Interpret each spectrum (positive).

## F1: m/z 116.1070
116.1070 ... 100 = C6H14NO+ (precursor), 70.0654 ... 78 = C4H8N+ (loss of C2H6O), 74.0603 ... 25 = C3H8NO+ (loss of C3H6), 71.0858 ... 20 = C5H11+ (loss of CH3NO), 88.0758 ... 17 = C4H10NO+ (loss of C2H4)
74.9379 ... 12, 92.9482 ... 10, 56.9653 ... 7, 57.0704 ... 3 = C4H9+ (loss of C2H5NO), 99.0804 ... 3
74.0967 ... 3, 72.9373 ... 3, 110.9585 ... 3, 90.9477 ... 2, 71.0495 ... 2
57.0340 ... 2
-> Ion formula C6H14NO+; adduct and structure open. Estimated probability 1.00. Retention 2.4 min.

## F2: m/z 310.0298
250.9814 ... 100 = C10H8BrN2O+ (loss of CH5N3), 310.0305 ... 78 = C11H13BrN5O+ (precursor), 60.0561 ... 53, 172.0629 ... 15 = C10H8N2O+•, 231.1100 ... 6
186.8708 ... 6, 192.8689 ... 5, 293.0048 ... 5
-> Likely formula C11H12BrN5O ([M+H]+, ion C11H13BrN5O+). Estimated probability 0.98. Retention 1.8 min.
Chance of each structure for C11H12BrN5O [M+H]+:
- Monobromoisophakellin, NC1=NC23CCCN2C(=O)c2[nH]cc(Br)c2C3N1, p=26%
- monobromophakellin, NC1=NC23CCCN2C(=O)c2cc(Br)cn2C3N1, p=4%
- none of these, p=70%

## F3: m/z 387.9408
387.9405 ... 100 = C11H12Br2N5O+ (precursor), 60.0561 ... 95, 328.8921 ... 88 = C10H7Br2N2O+ (loss of CH5N3), 249.9738 ... 19 = C10H7BrN2O+•, 267.0001 ... 7
265.9925 ... 6 = C10H9BrN3O+ (loss of CH3BrN2), 171.0553 ... 5 = C10H7N2O+, 309.0224 ... 4, 370.9133 ... 3, 308.0139 ... 2
343.9026 ... 2
-> Likely formula C11H11Br2N5O ([M+H]+, ion C11H12Br2N5O+). Class: Carboxylic acids and derivatives. Estimated probability 0.97. Retention 2.6 min.
Chance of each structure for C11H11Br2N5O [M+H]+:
- cylindradine A, NC1=NC2c3[nH]c(Br)c(Br)c3C(=O)N3CCCC23N1, p=17%
- Dibromoisophakellin, N=C1NC2c3c([nH]c(Br)c3Br)C(=O)N3CCCC23N1, p=13%
- Dibromophakellin - CASMI2016 Category 1 - Challenge 6, NC1=NC2n3c(cc(Br)c3Br)C(=O)N3CCCC23N1, p=6%
- none of these, p=64%

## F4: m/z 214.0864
186.0914 ... 100 = C12H12NO+ (loss of CO), 58.0656 ... 82, 168.0809 ... 64 = C12H10N+ (loss of CH2O2), 214.0867 ... 54 = C13H12NO2+ (precursor), 196.1697 ... 19
170.1285 ... 9, 167.0733 ... 6, 111.0552 ... 6, 81.0701 ... 6, 84.0811 ... 5
60.0812 ... 5, 152.1184 ... 4, 168.1749 ... 4
-> Likely formula C13H11NO2 ([M+H]+, ion C13H12NO2+). Estimated probability 0.96. Retention 2.0 min.

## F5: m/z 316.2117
102.0914 ... 100 = C5H12NO+, 316.2121 ... 42 = C16H30NO5+ (precursor), 287.1136 ... 27, 123.1169 ... 19, 176.0815 ... 13
217.0723 ... 11, 81.0698 ... 7 = C6H9+, 298.1293 ... 6, 193.0609 ... 6, 281.1026 ... 6
62.0604 ... 6 = C2H8NO+, 269.1036 ... 6, 115.0387 ... 6 = C5H7O3+, 187.0504 ... 4, 128.1068 ... 4
84.0808 ... 4, 246.0989 ... 3, 216.1229 ... 3, 86.0963 ... 3, 229.0712 ... 3
184.1691 ... 3, 72.0809 ... 2
-> Likely formula C16H29NO5 ([M+H]+, ion C16H30NO5+). Class: Fatty Acyls. Estimated probability 0.91. Retention 2.0 min.
Chance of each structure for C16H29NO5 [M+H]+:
- COC(=O)CCC(=O)OCCN1C(C)(C)CC(O)CC1(C)C, p=10%
- CC1(C)CC(OC(=O)CCCC(=O)O)CC(C)(C)N1CCO (in silico), p=4%
- COC(=O)CCC(=O)OC1CC(C)(C)N(CCO)C(C)(C)C1 (in silico), p=4%
- none of these, p=82%

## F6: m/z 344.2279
89.0598 ... 100 = C4H9O2+ (piece *CCOCCO), 133.0858 ... 62, 327.2013 ... 35 = C14H31O8+ (loss of NH3), 141.0912 ... 17 = C8H13O2+, 95.0856 ... 16 = C7H11+
85.0287 ... 15 = C4H5O2+, 165.0915 ... 13 = C10H13O2+ (loss of C4H21NO6), 213.0753 ... 11, 57.0340 ... 11 = C3H5O+, 177.1122 ... 10 = C8H17O4+ (piece *CCOCCOCCOCCO)
126.0219 ... 8, 70.0652 ... 7, 109.0649 ... 5 = C7H9O+
-> [M+NH4]+ of C14H30O8: heptaethylene glycol, OCCOCCOCCOCCOCCOCCOCCO. Estimated probability 0.91. Retention 2.2 min.
Chance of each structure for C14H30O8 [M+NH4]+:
- heptaethylene glycol, OCCOCCOCCOCCOCCOCCOCCO, p=91%
- none of these, p=9%

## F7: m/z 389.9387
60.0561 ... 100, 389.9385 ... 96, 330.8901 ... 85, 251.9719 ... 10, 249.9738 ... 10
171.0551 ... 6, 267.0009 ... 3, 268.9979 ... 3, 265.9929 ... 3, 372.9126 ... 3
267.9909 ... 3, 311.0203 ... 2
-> No confident match or formula. Retention 2.6 min.

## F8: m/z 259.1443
217.0973 ... 100 = C12H13N2O2+ (loss of C3H6), 259.1440 ... 95 = C15H19N2O2+ (precursor), 173.1074 ... 36 = C11H13N2+ (loss of C4H6O2), 158.0964 ... 10 = C11H12N+ (loss of C4H7NO2), 85.0285 ... 4 = C4H5O2+ (loss of C11H14N2)
86.0969 ... 3, 244.1200 ... 2, 185.1082 ... 2, 146.0972 ... 2
-> Tentative composition C15H19N2O2+. Estimated probability 0.88. Retention 2.4 min.
Chance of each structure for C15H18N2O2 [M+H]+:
- N-[2-(2-methyl-1H-indol-3-yl)ethyl]-3-oxobutanamide, CC(=O)CC(=O)NCCc1c(C)[nH]c2ccccc12, p=16%
- N-[2-(5-methoxy-1H-indol-3-yl)ethyl]but-2-enamide, CC=CC(=O)NCCc1c[nH]c2ccc(OC)cc12, p=3%
- none of these, p=81%

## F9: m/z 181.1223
163.1118 ... 100 = C11H15O+ (loss of H2O), 125.0597 ... 42 = C7H9O2+ (loss of C4H8), 181.1219 ... 41 = C11H17O2+ (precursor), 83.0493 ... 15 = C5H7O+ (loss of C6H10O), 57.0704 ... 12 = C4H9+ (loss of C7H8O2)
121.1012 ... 9, 97.0649 ... 7 = C6H9O+ (loss of C5H8O), 95.0490 ... 6 = C6H7O+ (loss of C5H10O), 107.0856 ... 6 = C8H11+ (loss of C3H6O2), 145.1014 ... 6 = C11H13+ (loss of 2 H2O)
135.1165 ... 4, 81.0701 ... 3, 93.0701 ... 3, 121.0648 ... 2, 135.0807 ... 2
105.0700 ... 2
-> Likely formula C11H16O2 ([M+H]+, ion C11H17O2+). Estimated probability 0.95. Retention 2.6 min.
Chance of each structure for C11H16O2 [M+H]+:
- 3-methyl-1-(7-oxabicyclo[2.2.1]heptan-2-yl)but-2-en-1-one, CC(C)=CC(=O)C1CC2CCC1O2, p=9%
- 2,2-dimethyl-5,6,7,8-tetrahydro-3H-chromen-4-one, CC1(C)CC(=O)C2=C(CCCC2)O1, p=6%
- CC(C)=CC(=O)CC1CCCC1=O (in silico), p=3%
- none of these, p=82%

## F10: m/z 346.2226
346.2225 ... 100 = C17H32NO6+ (precursor), 125.0961 ... 32 = C8H13O+, 143.1067 ... 28 = C8H15O2+, 85.0285 ... 22 = C4H5O2+, 60.0813 ... 13 = C3H10N+
107.0856 ... 12 = C8H11+, 81.0701 ... 10 = C6H9+, 213.0758 ... 9, 97.1012 ... 9 = C7H13+, 269.1383 ... 8 = C14H21O5+ (loss of C3H11NO)
79.0544 ... 6 = C6H7+, 67.0545 ... 5 = C5H7+, 144.1018 ... 5 = C7H14NO2+, 167.1069 ... 4 = C10H15O2+ (loss of C7H17NO4), 149.0963 ... 4 = C10H13O+ (loss of C7H19NO5)
145.0496 ... 4 = C6H9O4+, 121.1015 ... 4, 129.0547 ... 3 = C6H9O3+, 251.1287 ... 3, 55.0547 ... 3 = C4H7+
85.0649 ... 2 = C5H9O+, 185.1167 ... 1 = C10H17O3+ (loss of C7H15NO3)
-> Level 3: CAR 10:1;O2 | C17H31NO6 | [M+H]+. Retention 2.2 min.

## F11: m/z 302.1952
99.0805 ... 100 = C6H11O+, 302.1956 ... 80 = C15H28NO5+ (precursor), 81.0700 ... 45 = C6H9+, 85.0285 ... 13 = C4H5O2+, 85.0649 ... 13 = C5H9O+
86.0965 ... 9 = C5H12N+, 60.0812 ... 8 = C3H10N+, 72.0811 ... 7 = C4H10N+, 243.1221 ... 6 = C12H19O5+ (loss of C3H9N), 143.1177 ... 6
144.1018 ... 6 = C7H14NO2+ (loss of C8H14O3), 159.1015 ... 5 = C8H15O3+ (loss of C7H13NO2), 145.0496 ... 4 = C6H9O4+ (loss of C9H19NO), 225.1125 ... 3, 78.8868 ... 3
247.8308 ... 3, 97.8576 ... 3, 102.9586 ... 3
-> Ion formula C15H28NO5+; adduct and structure open. Estimated probability 0.99. Retention 2.3 min.

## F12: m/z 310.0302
310.0299 ... 100 = C11H13BrN5O+ (precursor), 250.9815 ... 97 = C10H8BrN2O+ (loss of CH5N3), 60.0561 ... 64, 172.0626 ... 18 = C8H6N5+ (loss of C3H7BrO), 70.0655 ... 15 = C4H8N+
213.1238 ... 15, 251.0062 ... 9, 72.0811 ... 6 = C4H10N+, 126.0550 ... 5, 120.0807 ... 5 = C8H10N+ (loss of C3H3BrN4O)
61.0062 ... 5, 119.9214 ... 4, 84.0806 ... 4 = C5H10N+
-> Likely formula C11H12BrN5O ([M+H]+, ion C11H13BrN5O+). Estimated probability 0.95. Retention 2.2 min.
Chance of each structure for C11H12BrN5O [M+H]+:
- Monobromoisophakellin, NC1=NC23CCCN2C(=O)c2[nH]cc(Br)c2C3N1, p=26%
- monobromophakellin, NC1=NC23CCCN2C(=O)c2cc(Br)cn2C3N1, p=4%
- none of these, p=70%

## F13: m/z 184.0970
152.0706 ... 100 = C8H10NO2+ (loss of CH4O), 154.0862 ... 29 = C8H12NO2+ (loss of CH2O), 79.0544 ... 20 = C6H7+ (loss of C3H7NO3), 106.0652 ... 16 = C7H8N+ (loss of C2H6O3), 134.0600 ... 9 = C8H8NO+ (loss of CH6O2)
184.0959 ... 8 = C9H14NO3+ (precursor), 104.1072 ... 5, 124.0758 ... 5 = C7H10NO+ (loss of C2H4O2), 108.0808 ... 5 = C7H10N+ (loss of C2H4O3), 126.0914 ... 4
81.0701 ... 4, 95.0492 ... 2
-> Likely formula C9H13NO3 ([M+H]+, ion C9H14NO3+). Estimated probability 0.99. Retention 2.5 min.
Chance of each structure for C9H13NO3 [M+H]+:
- Ginkgotoxin, COCc1c(CO)cnc(C)c1O, p=19%
- none of these, p=81%

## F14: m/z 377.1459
243.0877 ... 100 = C12H11N4O2+ (piece *n1c2nc(=O)[nH]c(=O)c-2nc2cc(C)c(C)cc21), 377.1456 ... 93 = C17H21N4O6+ (precursor), 69.0338 ... 12 = C4H5O+, 172.0869 ... 9 = C10H10N3+, 99.0441 ... 9 = C5H7O2+
57.0340 ... 8 = C3H5O+, 216.0771 ... 6 = C11H10N3O2+ (loss of C6H11NO4), 359.1348 ... 5 = C17H19N4O5+ (loss of H2O), 71.0495 ... 4 = C4H7O+, 81.0337 ... 4 = C5H5O+
75.0444 ... 4 = C3H7O2+, 200.0816 ... 3 = C11H10N3O+ (loss of C6H11NO5), 73.0287 ... 3 = C3H5O2+, 61.0288 ... 3 = C2H5O2+, 71.0131 ... 3 = C3H3O2+
117.0546 ... 2 = C5H9O3+
-> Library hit: Riboflavin; C17H20N4O6; [M+H]+; Cc1cc2nc3c(=O)[nH]c(=O)nc-3n(CC(O)C(O)C(O)CO)c2cc1C. Retention 2.5 min.

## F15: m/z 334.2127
164.1070 ... 100 = C10H14NO+ (loss of C8H14N2O2), 124.0757 ... 74 = C7H10NO+, 249.1598 ... 29 = C14H21N2O2+ (loss of C4H7NO), 209.1282 ... 27 = C11H17N2O2+ (loss of C7H11NO), 98.0600 ... 14 = C5H8NO+
86.0602 ... 8 = C4H8NO+, 316.0902 ... 6, 81.0703 ... 4, 299.2895 ... 3, 88.0204 ... 3
77.0947 ... 3, 124.0352 ... 3, 80.0168 ... 3, 74.8918 ... 3, 51.9111 ... 3
-> Likely formula C18H27N3O3 ([M+H]+, ion C18H28N3O3+). Estimated probability 0.92. Retention 2.9 min.
Chance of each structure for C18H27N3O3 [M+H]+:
- O=C1CCCN1C=CCC(CCN1CCCC1=O)N1CCCC1=O (in silico), p=7%
- O=C1CCCN1C1CC(N2CCCC2=O)CC(N2CCCC2=O)C1 (in silico), p=3%
- none of these, p=90%

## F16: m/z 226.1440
208.1332 ... 100 = C12H18NO2+ (loss of H2O), 226.1437 ... 35 = C12H20NO3+ (precursor), 151.0753 ... 15 = C9H11O2+ (loss of C3H9NO), 180.1380 ... 8 = C11H18NO+ (loss of CH2O2), 72.0811 ... 4
95.0854 ... 3, 123.0801 ... 3, 96.0806 ... 3, 79.0549 ... 3, 105.0704 ... 2
112.1123 ... 2
-> Likely formula C12H19NO3 ([M+H]+, ion C12H20NO3+). Estimated probability 0.93. Retention 2.5 min.

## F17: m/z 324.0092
294.9830 ... 100 = C10H8BrN4O2+ (loss of CH3N), 270.9713 ... 79, 324.0100 ... 47 = C11H11BrN5O2+ (precursor), 242.9762 ... 40 = C8H8BrN2O2+ (loss of C3H3N3), 253.9922 ... 27 = C9H9BrN3O+ (loss of C2H2N2O)
202.0847 ... 25 = C10H10N4O+•, 144.0655 ... 15, 98.0600 ... 12 = C5H8NO+, 245.0915 ... 11 = C11H11N5O2+•, 181.0442 ... 9
164.0179 ... 9, 264.9604 ... 9 = C10H6BrN2O2+ (loss of CH5N3), 306.9829 ... 7 = C11H8BrN4O2+ (loss of NH3), 162.0220 ... 7, 266.9865 ... 6 = C9H8BrN4O+ (loss of C2H3NO)
102.0554 ... 6 = C4H8NO2+, 293.7090 ... 6, 241.1239 ... 6
-> Likely formula C11H10BrN5O2 ([M+H]+, ion C11H11BrN5O2+). Estimated probability 0.96. Retention 1.9 min.
Chance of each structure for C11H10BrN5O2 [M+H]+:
- 10Z-Hymenialdisine, NC1=NC(=O)C(=C2CCNC(=O)c3[nH]c(Br)cc32)N1, p=33%
- Nc1nc(O)c(C2=CCNC(=O)c3[nH]cc(Br)c32)[nH]1, p=12%
- none of these, p=55%

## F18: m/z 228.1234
228.1228 ... 100 = C11H18NO4+ (precursor), 184.0965 ... 21 = C9H14NO3+ (loss of C2H4O), 99.0804 ... 11 = C6H11O+ (loss of C5H7NO3), 126.0910 ... 6 = C7H12NO+ (loss of C4H6O3), 140.1070 ... 5 = C8H14NO+ (loss of C3H4O3)
80.0496 ... 5 = C5H6N+ (loss of C6H12O4), 182.1179 ... 4 = C10H16NO2+ (loss of CH2O2), 131.0485 ... 4 = C9H7O+ (loss of C2H11NO3), 166.0863 ... 4 = C9H12NO2+ (loss of C2H6O2), 210.1122 ... 3 = C11H16NO3+ (loss of H2O)
170.0810 ... 3 = C8H12NO3+ (loss of C3H6O), 86.0963 ... 3 = C5H12N+ (loss of C6H6O4), 128.1065 ... 3 = C7H14NO+ (loss of C4H4O3), 169.1167 ... 3, 103.0539 ... 2 = C8H7+ (loss of C3H11NO4)
70.0655 ... 2 = C4H8N+ (loss of C7H10O4), 154.0966 ... 2, 126.0997 ... 2, 74.0584 ... 2, 66.9674 ... 2
-> Ion formula C11H18NO4+; adduct and structure open. Estimated probability 0.94. Retention 1.8 min.

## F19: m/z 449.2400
203.1025 ... 100 = C8H15N2O4+, 70.0654 ... 74 = C4H8N+, 120.0809 ... 21 = C8H10N+, 219.1494 ... 16 = C13H19N2O+, 72.0813 ... 16 = C4H10N+
247.1428 ... 6, 246.7633 ... 4, 109.1351 ... 4, 100.9970 ... 3, 91.1250 ... 3
-> Likely formula C22H32N4O6 ([M+H]+, ion C22H33N4O6+). Estimated probability 0.99. Retention 2.3 min.
Chance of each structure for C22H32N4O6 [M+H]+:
- CC(C)C(N)C(=O)NC(Cc1ccccc1)C(=O)N1CCCC1C(=O)NC(CO)C(=O)O (in silico), p=21%
- none of these, p=79%

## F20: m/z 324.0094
324.0091 ... 100 = C11H11BrN5O2+ (precursor), 202.0848 ... 96 = C10H10N4O+•, 245.0908 ... 50 = C11H11N5O2+•, 264.9607 ... 29 = C10H6BrN2O2+ (loss of CH5N3), 294.9825 ... 23 = C10H8BrN4O2+ (loss of CH3N)
306.9827 ... 22 = C11H8BrN4O2+ (loss of NH3), 270.9713 ... 17, 228.0643 ... 12 = C11H8N4O2+•, 201.0770 ... 12 = C10H9N4O+ (loss of CH2BrNO), 281.0032 ... 10 = C10H10BrN4O+ (loss of HNCO)
242.9768 ... 6 = C8H8BrN2O2+ (loss of C3H3N3), 132.0682 ... 6, 236.9658 ... 6 = C9H6BrN2O+ (loss of C2H5N3O), 216.0646 ... 6, 253.9920 ... 3
200.0694 ... 3, 190.0848 ... 3, 244.0829 ... 3, 224.9649 ... 2, 174.0902 ... 2
-> Likely formula C11H10BrN5O2 ([M+H]+, ion C11H11BrN5O2+). Class: Pyrroloazepines. Estimated probability 0.99. Retention 2.3 min.
Chance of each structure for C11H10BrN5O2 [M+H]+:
- 10Z-Hymenialdisine, NC1=NC(=O)C(=C2CCNC(=O)c3[nH]c(Br)cc32)N1, p=30%
- Nc1nc(O)c(C2=CCNC(=O)c3[nH]cc(Br)c32)[nH]1, p=19%
- none of these, p=51%

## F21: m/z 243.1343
86.0965 ... 100 = C5H12N+ (loss of C6H7NO4), 132.1019 ... 66 = C6H14NO2+ (loss of C5H5NO2), 84.0445 ... 64 = C4H6NO+ (loss of C7H13NO3), 197.1284 ... 46 = C10H17N2O2+ (loss of CH2O2), 193.1384 ... 12
102.0914 ... 9 = C5H12NO+ (loss of C6H7NO3), 129.0658 ... 8 = C5H9N2O2+ (loss of C6H10O2), 243.1341 ... 8 = C11H19N2O4+ (precursor), 141.0478 ... 7, 141.0661 ... 6 = C6H9N2O2+ (loss of C5H10O2)
202.1063 ... 4, 123.1169 ... 3, 57.0704 ... 2
-> Ion formula C11H19N2O4+; adduct and structure open. Class: Carboxylic acids and derivatives. Estimated probability 1.00. Retention 2.3 min.
Chance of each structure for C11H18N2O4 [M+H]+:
- Pyroglutamylleucine, CC(C)CC(NC(=O)C1CCC(=O)N1)C(=O)O, p=22%
- CC(C)CC1NC(=O)C(CCC(=O)O)NC1=O, p=6%
- PyroglutamylIsoleucine, CCC(C)C(NC(=O)C1CCC(=O)N1)C(=O)O, p=3%
- none of these, p=69%

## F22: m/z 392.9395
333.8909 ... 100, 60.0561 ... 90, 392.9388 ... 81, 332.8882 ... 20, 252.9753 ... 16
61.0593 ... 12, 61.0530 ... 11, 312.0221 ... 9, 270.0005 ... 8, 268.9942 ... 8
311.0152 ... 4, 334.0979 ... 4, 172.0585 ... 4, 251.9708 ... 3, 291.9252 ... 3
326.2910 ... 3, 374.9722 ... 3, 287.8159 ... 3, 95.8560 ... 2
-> No annotation. Retention 2.7 min.

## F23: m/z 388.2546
89.0598 ... 100 = C4H9O2+ (piece *CCOCCO), 133.0859 ... 58, 371.2268 ... 17 = C16H35O9+ (loss of NH3), 177.1123 ... 17 = C8H17O4+ (piece *CCOCCOCCOCCO), 87.0441 ... 3
107.0700 ... 3, 283.1748 ... 3, 327.2003 ... 2
-> [M+NH4]+ of C16H34O9: Octaethylene glycol, OCCOCCOCCOCCOCCOCCOCCOCCO. Class: Organooxygen compounds. Estimated probability 0.91. Retention 2.5 min.
Chance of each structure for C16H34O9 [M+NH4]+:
- Octaethylene glycol, OCCOCCOCCOCCOCCOCCOCCOCCO, p=91%
- none of these, p=9%

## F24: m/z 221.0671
221.0670 ... 100 = C9H9N4O3+ (precursor), 203.0563 ... 93 = C9H7N4O2+ (loss of H2O), 160.0507 ... 56 = C8H6N3O+ (loss of CH3NO2), 186.0299 ... 28, 132.0557 ... 15 = C7H6N3+ (loss of C2H3NO3)
165.0411 ... 13 = C6H5N4O2+ (piece *c1cnc2[nH]c(=O)[nH]c(=O)c2n1), 105.0449 ... 7 = C6H5N2+ (loss of C3H4N2O3), 90.9767 ... 6, 185.0454 ... 5 = C9H5N4O+ (loss of 2 H2O), 211.0132 ... 5
84.9598 ... 4, 193.0029 ... 3, 102.9705 ... 3
-> [M+H]+, C9H8N4O3, CCC(=O)c1cnc2[nH]c(=O)[nH]c(=O)c2n1, 6-propionylpteridine-2,4(1H,3H)-dione [level 2] Isomers are not excluded. Retention 1.7 min.

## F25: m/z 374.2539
86.0966 ... 100 = C5H12N+, 374.2543 ... 96 = C19H36NO6+ (precursor), 85.0285 ... 61 = C4H5O2+, 243.1338 ... 57, 215.1393 ... 38
135.1167 ... 34, 93.0699 ... 16 = C7H9+, 197.1284 ... 15, 132.1021 ... 11 = C6H14NO2+, 60.0812 ... 10 = C3H10N+
79.0543 ... 9 = C6H7+, 102.0549 ... 9 = C4H8NO2+, 157.0505 ... 7 = C7H9O4+, 144.1023 ... 6 = C7H14NO2+, 177.1272 ... 6 = C12H17O+ (loss of C7H19NO5)
95.0856 ... 5 = C7H11+, 87.0998 ... 5, 81.0702 ... 5 = C6H9+, 65.9265 ... 4, 71.0594 ... 4
-> acylcarnitine; CAR 12:1;O2; C19H35NO6; [M+H]+. Retention 2.8 min.

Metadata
Source given for the study: environmental samples
Instrument: Q Exactive
Preparation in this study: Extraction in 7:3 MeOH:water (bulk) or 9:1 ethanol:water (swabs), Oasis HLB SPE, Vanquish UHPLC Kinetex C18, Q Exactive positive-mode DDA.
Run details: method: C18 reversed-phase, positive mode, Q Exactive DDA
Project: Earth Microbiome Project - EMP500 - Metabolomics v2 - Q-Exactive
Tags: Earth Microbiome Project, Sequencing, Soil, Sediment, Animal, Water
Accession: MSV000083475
